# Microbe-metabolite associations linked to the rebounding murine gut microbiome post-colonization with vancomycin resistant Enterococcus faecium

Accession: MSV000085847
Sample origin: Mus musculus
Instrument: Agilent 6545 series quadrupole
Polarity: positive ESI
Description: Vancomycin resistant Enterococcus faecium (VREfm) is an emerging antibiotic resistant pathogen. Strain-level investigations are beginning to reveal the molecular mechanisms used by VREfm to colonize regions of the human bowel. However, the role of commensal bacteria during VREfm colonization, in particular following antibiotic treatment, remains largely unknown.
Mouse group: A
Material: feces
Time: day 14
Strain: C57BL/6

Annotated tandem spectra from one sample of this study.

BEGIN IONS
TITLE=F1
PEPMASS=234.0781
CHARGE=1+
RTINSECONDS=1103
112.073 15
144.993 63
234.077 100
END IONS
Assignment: Likely formula C7H17NO4S ([M+Na]+, ion C7H17NNaO4S+). Class: Organic sulfonic acids and derivatives.
Annotated peaks: 112.073: C4H11NNaO+; 144.993: C3H6NaO3S+ (loss of C4H11NO); 234.077: C7H17NNaO4S+ (precursor)
Ranked candidates for C7H17NO4S [M+Na]+: C[N+](C)(CCO)CCCS(=O)(=O)[O-]: 54%; other: 46%

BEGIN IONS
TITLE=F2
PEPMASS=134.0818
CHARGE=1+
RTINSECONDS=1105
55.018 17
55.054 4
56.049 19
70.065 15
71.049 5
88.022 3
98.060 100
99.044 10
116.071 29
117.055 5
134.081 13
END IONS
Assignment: Likely formula C5H11NO3 ([M+H]+, ion C5H12NO3+). Class: Carboxylic acids and derivatives.
Annotated peaks: 55.018: C3H3O+ (loss of C2H9NO2); 55.054: C4H7+ (loss of CH5NO3); 56.049: C3H6N+ (loss of C2H6O3); 70.065: C4H8N+ (loss of CH2O2 + H2O); 71.049: C4H7O+ (loss of CH5NO2); 98.060: C5H8NO+ (loss of 2 H2O); 99.044: C5H7O2+ (loss of H2O + NH3); 116.071: C5H10NO2+ (loss of H2O); 117.055: C5H9O3+ (loss of NH3); 134.081: C5H12NO3+ (precursor)
Ranked candidates for C5H11NO3 [M+H]+: 5-amino-4-hydroxypentanoic acid, NCC(O)CCC(=O)O: 9%; 4-amino-5-hydroxypentanoic acid, NC(CO)CCC(=O)O: 5%; other: 86%

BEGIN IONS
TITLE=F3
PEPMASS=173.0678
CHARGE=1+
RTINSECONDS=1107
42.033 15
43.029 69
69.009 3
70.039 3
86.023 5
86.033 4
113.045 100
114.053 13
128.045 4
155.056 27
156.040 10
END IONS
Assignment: Likely formula C5H8N4O3 ([M+H]+, ion C5H9N4O3+).
Annotated peaks: 42.033: C2H4N+; 86.023: C3H4NO2+ (loss of C2H5N3O); 128.045: C4H6N3O2+ (loss of CH3NO); 155.056: C5H7N4O2+ (loss of H2O); 156.040: C5H6N3O3+ (loss of NH3)
